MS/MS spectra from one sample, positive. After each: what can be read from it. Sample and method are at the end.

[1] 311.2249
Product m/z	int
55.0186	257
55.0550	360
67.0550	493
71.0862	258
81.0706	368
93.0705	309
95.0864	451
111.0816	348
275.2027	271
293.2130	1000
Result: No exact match. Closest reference: FA 18:3;O ([M+H]+ 295.2268), shifted by +15.9949 (+O). 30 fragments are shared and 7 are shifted. Likely C18H30O4, observed as [M+H]+. Reads as an extra oxygen (hydroxylated or oxidized form). The scaffold is a hypothesis. Observed at 6.0 min.
Peaks: 55.0550 = C4H7+; 67.0550 = C5H7+; 71.0862 = C5H11+; 81.0706 = C6H9+; 93.0705 = C7H9+; 95.0864 = C7H11+; 111.0816 = C7H11O+; 293.2130 = C18H29O3+ (H2O lost)

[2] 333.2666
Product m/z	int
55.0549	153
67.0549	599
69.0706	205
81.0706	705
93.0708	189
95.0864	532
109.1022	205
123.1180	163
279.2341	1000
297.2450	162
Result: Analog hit: 13,14-dihydro Prostaglandin F1-alpha | CCCCCC(O)CCC1C(O)CC(O)C1CCCCCCC(=O)O | [M+H]+ | delta -26.0157 | -C2H2. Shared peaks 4, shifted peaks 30. So [M+H]+ of C18H36O5. Reads as C2H2 fewer. The formula is firmer than the structure. Observed at 5.9 min.
Peaks: 55.0549 = C4H7+; 67.0549 = C5H7+; 69.0706 = C5H9+; 81.0706 = C6H9+; 93.0708 = C7H9+; 95.0864 = C7H11+; 109.1022 = C8H13+; 123.1180 = C9H15+; 279.2341 = C18H31O2+ (3 H2O lost); 297.2450 = C18H33O3+ (2 H2O lost)

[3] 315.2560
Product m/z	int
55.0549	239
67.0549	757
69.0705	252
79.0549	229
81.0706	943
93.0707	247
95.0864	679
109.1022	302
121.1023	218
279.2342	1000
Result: Ion formula C18H35O4+; adduct and structure open. Another ion of the same compound would help confirm this. Observed at 5.9 min.
Peaks: 55.0549 = C4H7+; 67.0549 = C5H7+; 69.0705 = C5H9+; 79.0549 = C6H7+; 81.0706 = C6H9+; 93.0707 = C7H9+; 95.0864 = C7H11+; 109.1022 = C8H13+; 121.1023 = C9H13+; 279.2342 = C18H31O2+ (2 H2O lost)

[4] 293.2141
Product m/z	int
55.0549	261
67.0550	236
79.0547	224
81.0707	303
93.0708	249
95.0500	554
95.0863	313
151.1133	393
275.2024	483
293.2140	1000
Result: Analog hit: FA 18:3;O | [M+H]+ | delta -2.0157 | -H2. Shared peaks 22, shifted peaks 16. That gives C18H28O3 ([M+H]+). Suggests two fewer hydrogens (one more ring or double bond). Treat the relationship as a lead only. Observed at 5.9 min.
Peaks: 55.0549 = C4H7+; 67.0550 = C5H7+; 79.0547 = C6H7+; 81.0707 = C6H9+; 93.0708 = C7H9+; 95.0500 = C6H7O+; 95.0863 = C7H11+; 151.1133 = C10H15O+; 275.2024 = C18H27O2+ (H2O lost); 293.2140 = precursor

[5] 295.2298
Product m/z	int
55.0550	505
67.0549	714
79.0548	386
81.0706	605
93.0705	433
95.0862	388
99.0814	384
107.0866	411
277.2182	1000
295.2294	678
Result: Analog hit: FA 18:2;O3 | [M+H-2H2O]+ | delta +2.0157 | +H2. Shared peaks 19, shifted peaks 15. Ion formula C18H31O3+. Likely change: two more hydrogens (a reduced form). Treat the relationship as a lead only. Observed at 6.1 min.
Peaks: 55.0550 = C4H7+; 67.0549 = C5H7+; 79.0548 = C6H7+; 81.0706 = C6H9+; 93.0705 = C7H9+; 95.0862 = C7H11+; 99.0814 = C6H11O+; 107.0866 = C8H11+; 277.2182 = C18H29O2+ (H2O lost); 295.2294 = precursor

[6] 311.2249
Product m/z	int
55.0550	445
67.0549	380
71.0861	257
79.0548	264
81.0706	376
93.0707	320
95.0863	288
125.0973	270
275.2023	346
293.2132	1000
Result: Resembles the [M+H]+ spectrum of FA 18:3;O (m/z 295.2268); the precursor differs by +O. 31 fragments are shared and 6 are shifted. So [M+H]+ of C18H30O4. Most simply an extra oxygen (hydroxylated or oxidized form), position undetermined. The link is tentative. Observed at 5.9 min.
Peaks: 55.0550 = C4H7+; 67.0549 = C5H7+; 71.0861 = C5H11+; 79.0548 = C6H7+; 81.0706 = C6H9+; 93.0707 = C7H9+; 95.0863 = C7H11+; 125.0973 = C8H13O+; 293.2132 = C18H29O3+ (H2O lost)

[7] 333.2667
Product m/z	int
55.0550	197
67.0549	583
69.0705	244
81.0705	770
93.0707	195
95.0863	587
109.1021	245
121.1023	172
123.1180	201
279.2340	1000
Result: Level 3: related to the [M+H]+ ion of 13,14-dihydro Prostaglandin F1-alpha, CCCCCC(O)CCC1C(O)CC(O)C1CCCCCCC(=O)O, with -C2H2 (-26.0157 Da). 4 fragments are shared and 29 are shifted. Formula C18H36O5, [M+H]+. Probably C2H2 fewer; the site is not known. The formula is firmer than the structure. Observed at 6.0 min.
Peaks: 55.0550 = C4H7+; 67.0549 = C5H7+; 69.0705 = C5H9+; 81.0705 = C6H9+; 93.0707 = C7H9+; 95.0863 = C7H11+; 109.1021 = C8H13+; 121.1023 = C9H13+; 123.1180 = C9H15+; 279.2340 = C18H31O2+ (3 H2O lost)

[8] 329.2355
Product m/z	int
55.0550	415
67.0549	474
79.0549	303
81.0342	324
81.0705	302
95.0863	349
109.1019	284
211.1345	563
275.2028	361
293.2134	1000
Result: Ion formula C18H33O5+; adduct and structure open. Observed at 5.9 min.
Peaks: 55.0550 = C4H7+; 67.0549 = C5H7+; 79.0549 = C6H7+; 81.0342 = C5H5O+; 81.0705 = C6H9+; 95.0863 = C7H11+; 109.1019 = C8H13+; 211.1345 = C12H19O3+; 275.2028 = C18H27O2+ (3 H2O lost); 293.2134 = C18H29O3+ (2 H2O lost)

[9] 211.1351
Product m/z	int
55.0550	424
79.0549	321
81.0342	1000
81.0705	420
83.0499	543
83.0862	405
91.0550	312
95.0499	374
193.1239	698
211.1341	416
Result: Ion formula C12H19O3+; adduct and structure open. Observed at 5.9 min.
Peaks: 55.0550 = C4H7+; 79.0549 = C6H7+; 81.0342 = C5H5O+; 81.0705 = C6H9+; 83.0499 = C5H7O+; 83.0862 = C6H11+; 91.0550 = C7H7+; 95.0499 = C6H7O+; 193.1239 = C12H17O2+ (H2O lost); 211.1341 = precursor
Structure candidates for C12H18O3 [M+H]+, most likely first: 2-furan-octanoic acid, O=C(O)CCCCCCCc1ccco1 (0.41); other (0.59)

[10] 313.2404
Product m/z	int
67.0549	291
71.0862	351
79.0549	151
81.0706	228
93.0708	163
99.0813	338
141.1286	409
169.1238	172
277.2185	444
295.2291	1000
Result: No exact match. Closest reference: FA 18:2;O ([M+H]+ 297.2424), shifted by +15.9949 (+O). 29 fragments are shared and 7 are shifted. Formula C18H32O4, [M+H]+. Most simply an extra oxygen (hydroxylated or oxidized form), position undetermined. The link is tentative. Observed at 6.1 min.
Peaks: 67.0549 = C5H7+; 71.0862 = C5H11+; 79.0549 = C6H7+; 81.0706 = C6H9+; 93.0708 = C7H9+; 99.0813 = C6H11O+; 169.1238 = C10H17O2+; 277.2185 = C18H29O2+ (2 H2O lost); 295.2291 = C18H31O3+ (H2O lost)

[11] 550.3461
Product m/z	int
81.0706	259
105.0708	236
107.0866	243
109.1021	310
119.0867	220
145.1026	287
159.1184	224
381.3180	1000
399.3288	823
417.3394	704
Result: [M+NH4]+ of C27H48O8S: 5b-Cyprinol sulfate, CC(CCCC(CO)COS(=O)(=O)O)C1CCC2C3C(O)CC4CC(O)CCC4(C)C3CC(O)C12C, or an isomer much like it. Likely class: Steroids and steroid derivatives. Observed at 5.9 min.
Peaks: 81.0706 = C6H9+; 105.0708 = C8H9+; 107.0866 = C8H11+; 109.1021 = C8H13+; 119.0867 = C9H11+; 145.1026 = C11H13+; 159.1184 = C12H15+; 381.3180 = C24H45OS+; 399.3288 = C24H47O2S+; 417.3394 = C24H49O3S+
Structure candidates for C27H48O8S [M+NH4]+, most likely first: 5b-Cyprinol sulfate, CC(CCCC(CO)COS(=O)(=O)O)C1CCC2C3C(O)CC4CC(O)CCC4(C)C3CC(O)C12C (0.36); CC(CCCC(C)(O)COS(=O)(=O)O)C1CCC2C3C(O)CC4CC(O)CCC4(C)C3CC(O)C12C (0.08); CC(COS(=O)(=O)O)C(O)CCC(C)C1CCC2C3C(O)CC4CC(O)CCC4(C)C3CC(O)C12C (0.04); other (0.52)

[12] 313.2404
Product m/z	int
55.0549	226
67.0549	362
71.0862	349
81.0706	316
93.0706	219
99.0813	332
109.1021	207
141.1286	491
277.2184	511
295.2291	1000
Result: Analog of FA 18:2;O; mass difference +15.9949, +O. 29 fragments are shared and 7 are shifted. Likely C18H32O4, observed as [M+H]+. Treat the relationship as a lead only. Observed at 6.1 min.
Peaks: 55.0549 = C4H7+; 67.0549 = C5H7+; 71.0862 = C5H11+; 81.0706 = C6H9+; 93.0706 = C7H9+; 99.0813 = C6H11O+; 109.1021 = C8H13+; 277.2184 = C18H29O2+ (2 H2O lost); 295.2291 = C18H31O3+ (H2O lost)

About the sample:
Organism or sample type: Mus musculus
Acquired on: Q Exactive
Project: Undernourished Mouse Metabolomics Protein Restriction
